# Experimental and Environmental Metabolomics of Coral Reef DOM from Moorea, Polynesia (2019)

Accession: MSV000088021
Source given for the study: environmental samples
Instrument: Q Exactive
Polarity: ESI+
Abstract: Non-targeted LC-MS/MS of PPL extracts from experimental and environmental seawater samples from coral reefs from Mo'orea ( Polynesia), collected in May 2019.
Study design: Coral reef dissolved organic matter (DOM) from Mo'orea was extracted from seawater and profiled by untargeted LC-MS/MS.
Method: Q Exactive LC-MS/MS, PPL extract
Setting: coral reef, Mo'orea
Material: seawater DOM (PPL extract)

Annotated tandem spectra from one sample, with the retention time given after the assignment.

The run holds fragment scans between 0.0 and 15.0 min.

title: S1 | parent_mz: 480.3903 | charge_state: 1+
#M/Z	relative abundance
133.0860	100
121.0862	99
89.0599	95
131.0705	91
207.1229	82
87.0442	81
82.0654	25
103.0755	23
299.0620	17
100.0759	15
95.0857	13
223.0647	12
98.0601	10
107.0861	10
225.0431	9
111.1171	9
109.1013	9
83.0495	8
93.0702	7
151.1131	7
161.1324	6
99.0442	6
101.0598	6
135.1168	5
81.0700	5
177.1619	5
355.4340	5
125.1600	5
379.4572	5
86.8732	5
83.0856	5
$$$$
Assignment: Composition C25H54NO7+; not identified further. (p = 0.96). It comes off at 11.6 min.
Annotated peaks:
81.0700: C6H9+
83.0495: C5H7O+
83.0856: C6H11+
87.0442: C4H7O2+
93.0702: C7H9+
95.0857: C7H11+
99.0442: C5H7O2+
101.0598: C5H9O2+
103.0755: C5H11O2+
107.0861: C8H11+
109.1013: C8H13+
111.1171: C8H15+
121.0862: C5H13O3+
131.0705: C6H11O3+
135.1168: C10H15+
161.1324: C12H17+
207.1229: C9H19O5+

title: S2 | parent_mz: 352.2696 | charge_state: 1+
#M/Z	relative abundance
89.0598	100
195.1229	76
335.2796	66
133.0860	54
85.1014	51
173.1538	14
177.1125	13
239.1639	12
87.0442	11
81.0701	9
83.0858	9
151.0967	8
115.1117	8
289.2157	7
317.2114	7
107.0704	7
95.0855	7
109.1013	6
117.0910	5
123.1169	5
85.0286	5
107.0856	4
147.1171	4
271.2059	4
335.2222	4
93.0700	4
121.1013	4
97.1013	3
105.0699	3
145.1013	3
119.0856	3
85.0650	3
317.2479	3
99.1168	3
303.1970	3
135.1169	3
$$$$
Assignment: Composition C17H38NO6+; not identified further. Another ion of the same compound would help confirm this. (p = 0.96). It comes off at 10.2 min.
Annotated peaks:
81.0701: C6H9+
83.0858: C6H11+
85.0286: C4H5O2+
85.1014: C6H13+
87.0442: C4H7O2+
89.0598: C4H9O2+
95.0855: C7H11+
107.0704: C4H11O3+
107.0856: C8H11+
109.1013: C8H13+
115.1117: C7H15O+
117.0910: C6H13O2+
123.1169: C9H15+
133.0860: C6H13O3+
151.0967: C6H15O4+
173.1538: C10H21O2+ loss of C7H17NO4
177.1125: C8H17O4+ loss of C9H21NO2
195.1229: C8H19O5+ loss of C9H19NO
239.1639: C14H23O3+ loss of C3H15NO3

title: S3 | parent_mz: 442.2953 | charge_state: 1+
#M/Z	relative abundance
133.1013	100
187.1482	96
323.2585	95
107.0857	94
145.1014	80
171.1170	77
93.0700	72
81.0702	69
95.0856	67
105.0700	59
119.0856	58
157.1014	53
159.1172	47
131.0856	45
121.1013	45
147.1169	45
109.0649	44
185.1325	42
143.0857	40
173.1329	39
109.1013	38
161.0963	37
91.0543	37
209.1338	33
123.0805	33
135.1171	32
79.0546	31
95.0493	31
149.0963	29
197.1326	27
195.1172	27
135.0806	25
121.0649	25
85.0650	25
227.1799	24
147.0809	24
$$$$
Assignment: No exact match. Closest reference: FA 22:6 amide of glycine ([M+H]+ 386.2690), shifted by +56.0262 (+C3H4O). So [M+H]+ of C27H39NO4. The scaffold is a hypothesis. It comes off at 9.5 min.
Annotated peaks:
79.0546: C6H7+
81.0702: C6H9+
91.0543: C7H7+
93.0700: C7H9+
95.0493: C6H7O+
95.0856: C7H11+
105.0700: C8H9+
107.0857: C8H11+
109.1013: C8H13+
119.0856: C9H11+
121.1013: C9H13+
123.0805: C8H11O+
131.0856: C10H11+
133.1013: C10H13+
135.0806: C9H11O+
135.1171: C10H15+
143.0857: C11H11+
145.1014: C11H13+
147.0809: C10H11O+
147.1169: C11H15+
149.0963: C10H13O+
157.1014: C12H13+
159.1172: C12H15+
161.0963: C11H13O+
171.1170: C13H15+
173.1329: C13H17+
185.1325: C14H17+
187.1482: C14H19+
195.1172: C15H15+
197.1326: C15H17+

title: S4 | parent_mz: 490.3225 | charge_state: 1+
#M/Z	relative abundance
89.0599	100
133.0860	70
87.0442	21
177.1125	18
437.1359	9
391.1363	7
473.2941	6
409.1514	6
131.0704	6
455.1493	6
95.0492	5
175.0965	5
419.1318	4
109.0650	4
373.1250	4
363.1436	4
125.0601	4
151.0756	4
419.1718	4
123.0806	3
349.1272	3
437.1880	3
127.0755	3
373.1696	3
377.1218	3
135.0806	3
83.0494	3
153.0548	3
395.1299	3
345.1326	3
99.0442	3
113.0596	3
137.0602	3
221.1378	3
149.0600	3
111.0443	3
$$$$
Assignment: C21H48NO11+; most likely C21H44O11 as [M+NH4]+. No structure assigned. Class: Organooxygen compounds. (p = 0.93). It comes off at 4.5 min.
Ranked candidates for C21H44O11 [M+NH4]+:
COCCOCCOCCOCCOCCOCCOCCOCCOCCOCCO, p=0.30
OCCOCCOCCOCCOCCCOCCOCCOCCOCCOCCO (in silico), p=0.03
CC(O)COCCOCCOCCOCCOCCOCCOCCOCCOCCO, p=0.03
something else, p=0.64
Annotated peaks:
87.0442: C4H7O2+
89.0599: C4H9O2+
95.0492: C6H7O+
109.0650: C7H9O+
131.0704: C6H11O3+
133.0860: C6H13O3+
175.0965: C8H15O4+
177.1125: C8H17O4+

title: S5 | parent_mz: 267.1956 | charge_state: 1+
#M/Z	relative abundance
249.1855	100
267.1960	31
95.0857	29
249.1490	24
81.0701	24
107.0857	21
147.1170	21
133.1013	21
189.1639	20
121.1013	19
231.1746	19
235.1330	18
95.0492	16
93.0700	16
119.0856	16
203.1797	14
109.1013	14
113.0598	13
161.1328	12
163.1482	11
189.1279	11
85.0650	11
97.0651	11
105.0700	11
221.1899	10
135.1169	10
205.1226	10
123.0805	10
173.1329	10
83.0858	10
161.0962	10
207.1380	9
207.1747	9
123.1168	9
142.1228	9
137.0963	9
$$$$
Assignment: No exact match. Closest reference: b-Caryophyllene oxide, C=C1CCC2OC2(C)CCC2C1CC2(C)C ([M+H]+ 221.1900), shifted by +46.0055 (+CH2O2). Ion C16H27O3+, neutral C16H26O3. The link is tentative. It comes off at 9.2 min.
Annotated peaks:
81.0701: C6H9+ loss of C10H18O3
83.0858: C6H11+ loss of C10H16O3
85.0650: C5H9O+ loss of C11H18O2
93.0700: C7H9+ loss of C9H18O3
95.0857: C7H11+ loss of C9H16O3
97.0651: C6H9O+ loss of C10H18O2
105.0700: C8H9+ loss of C8H18O3
107.0857: C8H11+ loss of C8H16O3
109.1013: C8H13+ loss of C8H14O3
113.0598: C6H9O2+ loss of C10H18O
119.0856: C9H11+ loss of C7H16O3
121.1013: C9H13+ loss of C7H14O3
123.0805: C8H11O+ loss of C8H16O2
123.1168: C9H15+ loss of C7H12O3
133.1013: C10H13+ loss of C6H14O3
135.1169: C10H15+ loss of C6H12O3
137.0963: C9H13O+ loss of C7H14O2
147.1170: C11H15+ loss of C5H12O3
161.1328: C12H17+ loss of C4H10O3
163.1482: C12H19+ loss of C4H8O3
203.1797: C15H23+ loss of CH2O2 + H2O
205.1226: C13H17O2+ loss of C3H10O
207.1380: C13H19O2+ loss of C3H8O
221.1899: C15H25O+ loss of CH2O2
249.1855: C16H25O2+ loss of H2O
267.1960: precursor
